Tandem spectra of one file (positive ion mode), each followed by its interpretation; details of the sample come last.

Spectrum(id="S1", parentMz=759.2858, charge="1+", productMz=[583.2545, 584.2582, 759.2805, 297.1224, 298.1228, 585.2601, 741.2716], intensity=[999, 325, 282, 232, 77, 60, 41], assignment=["C33H35N4O6+", "", "precursor", "C17H17N2O3+", "", "", "C39H41N4O11+ loss of H2O"])
Assignment: Ion C39H43N4O12+, likely [M+H]+ of C39H42N4O12; structure open. Likely class: Tetrapyrroles and derivatives. (p = 0.96). Observed at 4.9 min.

Spectrum(id="S2", parentMz=388.3055, charge="1+", productMz=[85.0291, 388.3051, 311.2208, 144.1011, 191.1786, 209.1894, 86.0318, 109.1025, 135.1164, 197.0122], intensity=[999, 963, 300, 211, 109, 102, 55, 54, 53, 47], assignment=["C4H5O2+", "precursor", "C18H31O4+ loss of C3H11NO", "C7H14NO2+", "C14H23+", "C14H25O+", "", "C8H13+", "C10H15+", ""])
Assignment: CAR 14:0;O, C21H41NO5, [M+H]+; acylcarnitine by its class-specific fragments. Observed at 5.1 min.

Spectrum(id="S3", parentMz=416.3369, charge="1+", productMz=[416.3372, 85.0286, 339.2523, 144.1017, 121.1004, 237.2230, 149.0609, 95.0860, 219.2106, 109.1021], intensity=[999, 866, 206, 122, 58, 55, 45, 42, 41, 36], assignment=["precursor", "C4H5O2+", "C20H35O4+ loss of C3H11NO", "C7H14NO2+", "C9H13+", "C16H29O+", "C9H9O2+", "C7H11+", "C16H27+", "C8H13+"])
Assignment: Fragments are those of a acylcarnitine. Mass fits CAR 16:0;O, C23H45NO5, as [M+H]+. Observed at 5.6 min.

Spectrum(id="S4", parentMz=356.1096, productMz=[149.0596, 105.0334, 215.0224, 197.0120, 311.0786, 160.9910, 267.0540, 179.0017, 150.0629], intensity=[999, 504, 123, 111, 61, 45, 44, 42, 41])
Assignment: No confident match or formula. Observed at 6.1 min.

Spectrum(id="S5", parentMz=503.1919, charge="1+", productMz=[149.0597, 105.0339, 150.0630], intensity=[999, 195, 146], assignment=["C9H9O2+", "C7H5O+", ""])
Assignment: Ion C26H31O10+, likely [M+H]+ of C26H30O10; structure open. (p = 0.95). Observed at 6.2 min.
Candidates for C26H30O10 [M+H]+, with the chance of each: O=C(CCC(=O)OCCOCCOC(=O)c1ccccc1)OCCOCCOC(=O)c1ccccc1 (in silico) 22%; none of these 78%

Spectrum(id="S6", parentMz=520.2175, charge="1+", productMz=[149.0598, 105.0333, 150.0634, 193.0867, 184.0739], intensity=[999, 144, 122, 108, 77], assignment=["C9H9O2+", "C7H5O+", "", "C11H13O3+", "C12H10NO+"])
Assignment: Ion C26H34NO10+, likely [M+NH4]+ of C26H30O10; structure open. Likely class: Benzene and substituted derivatives. (p = 0.97). Observed at 6.2 min.
Candidates for C26H30O10 [M+NH4]+, with the chance of each: O=C(CCC(=O)OCCOCCOC(=O)c1ccccc1)OCCOCCOC(=O)c1ccccc1 (in silico) 23%; none of these 77%

Spectrum(id="S7", parentMz=496.3398, charge="1+", productMz=[184.0724, 104.1076, 496.3397, 124.9985, 185.0754, 258.1082, 313.2762], intensity=[999, 231, 157, 73, 66, 55, 51], assignment=["C5H15NO4P+", "C5H14NO+", "precursor", "C2H6O4P+", "", "C8H21NO6P+", ""])
Assignment: LPC 16:0, C24H50NO7P, [M+H]+; lysophosphatidylcholine by its class-specific fragments. Observed at 6.5 min.

Spectrum(id="S8", parentMz=551.1932, charge="1+", productMz=[149.0600, 105.0341, 150.0639, 193.0861], intensity=[999, 106, 84, 70], assignment=["C9H9O2+", "C7H5O+", "", "C11H13O3+"])
Assignment: Ion formula C30H31O10+; adduct and structure open. Likely class: Benzene and substituted derivatives. (p = 0.99). Observed at 6.7 min.

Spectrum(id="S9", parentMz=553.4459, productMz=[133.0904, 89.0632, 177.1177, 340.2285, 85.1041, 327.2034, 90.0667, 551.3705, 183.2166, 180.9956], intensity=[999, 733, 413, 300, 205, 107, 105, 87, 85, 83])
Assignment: Unassigned. Observed at 7.5 min.

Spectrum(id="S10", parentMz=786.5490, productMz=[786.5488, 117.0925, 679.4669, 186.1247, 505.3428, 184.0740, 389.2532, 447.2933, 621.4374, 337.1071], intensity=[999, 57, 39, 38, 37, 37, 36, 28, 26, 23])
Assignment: No annotation. Observed at 9.6 min.

Spectrum(id="S11", parentMz=429.3756, charge="1+", productMz=[165.0921, 177.0918, 205.1233, 429.3777, 149.0970, 163.1118, 191.1079, 166.0961, 219.1387, 175.1136], intensity=[999, 218, 196, 188, 175, 170, 166, 105, 101, 77], assignment=["C10H13O2+", "C11H13O2+", "C13H17O2+", "", "C10H13O+", "C11H15O+", "C12H15O2+", "", "C14H19O2+", ""])
Assignment: Ion formula C29H49O2+; adduct and structure open. (p = 0.99). Observed at 10.2 min.
Candidates, with the chance of each: Cc1c(C)c2c(c(C)c1O)C=CC(C)(CCCC(C)CCCC(C)CCCC(C)C)O2 as [M+H]+ 12%; Tocopherylquinone, CC1=C(C)C(=O)C(CCC(C)(O)CCCC(C)CCCC(C)CCCC(C)C)=C(C)C1=O as [M+H-H2O]+ 9%; Cc1c(C)c2c(c(C)c1O)CCC(C)(CCCC(C)CCCC(C)CCCC(C)(C)O)O2 as [M+H-H2O]+ 4%; 13-hydroxy-alpha-tocopherol, Cc1c(C)c2c(c(C)c1O)CCC(C)(CCCC(C)CCCC(C)CCCC(C)CO)O2 as [M+H-H2O]+ 3%; none of these 72%

Spectrum(id="S12", parentMz=524.5069, charge="1+", productMz=[250.2540, 251.2583, 268.2666, 238.2556, 264.2714, 236.2377], intensity=[999, 199, 164, 107, 51, 41], assignment=["C17H32N+", "", "", "", "", "C16H30N+"])
Assignment: Ion C33H66NO3+, likely [M+H]+ of C33H65NO3; structure open. Likely class: Sphingolipids. (p = 1.00). Observed at 10.5 min.

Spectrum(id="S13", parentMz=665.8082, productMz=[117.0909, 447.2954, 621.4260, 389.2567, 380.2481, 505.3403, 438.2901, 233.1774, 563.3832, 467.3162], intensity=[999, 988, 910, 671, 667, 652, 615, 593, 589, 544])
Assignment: No annotation. Observed at 11.2 min.

Spectrum(id="S14", parentMz=124.0873, charge="1+", productMz=[124.0873, 83.0610, 107.0615, 122.0930, 84.0640, 106.0658, 109.0798, 121.0884, 66.0348, 93.0575], intensity=[999, 319, 78, 41, 36, 32, 31, 27, 27, 26], assignment=["precursor", "C4H7N2+ loss of C2H3N", "C6H7N2+ loss of NH3", "", "", "", "", "", "C4H4N+ loss of C2H6N2", ""])
Assignment: Ion formula C6H10N3+; adduct and structure open. Likely class: Diazines. (p = 1.00). Observed at 12.2 min.

Spectrum(id="S15", parentMz=153.1390, charge="1+", productMz=[153.1382, 125.1065, 111.0921, 109.0770, 137.0994, 95.0607, 96.0825, 135.0930, 110.0821, 151.1235], intensity=[999, 108, 83, 77, 51, 50, 48, 41, 40, 33], assignment=["precursor", "C7H13N2+ loss of C2H4", "C6H11N2+ loss of C3H6", "C6H9N2+ loss of C3H8", "", "C5H7N2+ loss of C4H10", "", "", "", ""])
Assignment: Ion formula C9H17N2+; adduct and structure open. Likely class: Azepanes. (p = 1.00). Observed at 12.2 min.

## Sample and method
Sample origin: Homo sapiens
Instrument: maXis
Preparation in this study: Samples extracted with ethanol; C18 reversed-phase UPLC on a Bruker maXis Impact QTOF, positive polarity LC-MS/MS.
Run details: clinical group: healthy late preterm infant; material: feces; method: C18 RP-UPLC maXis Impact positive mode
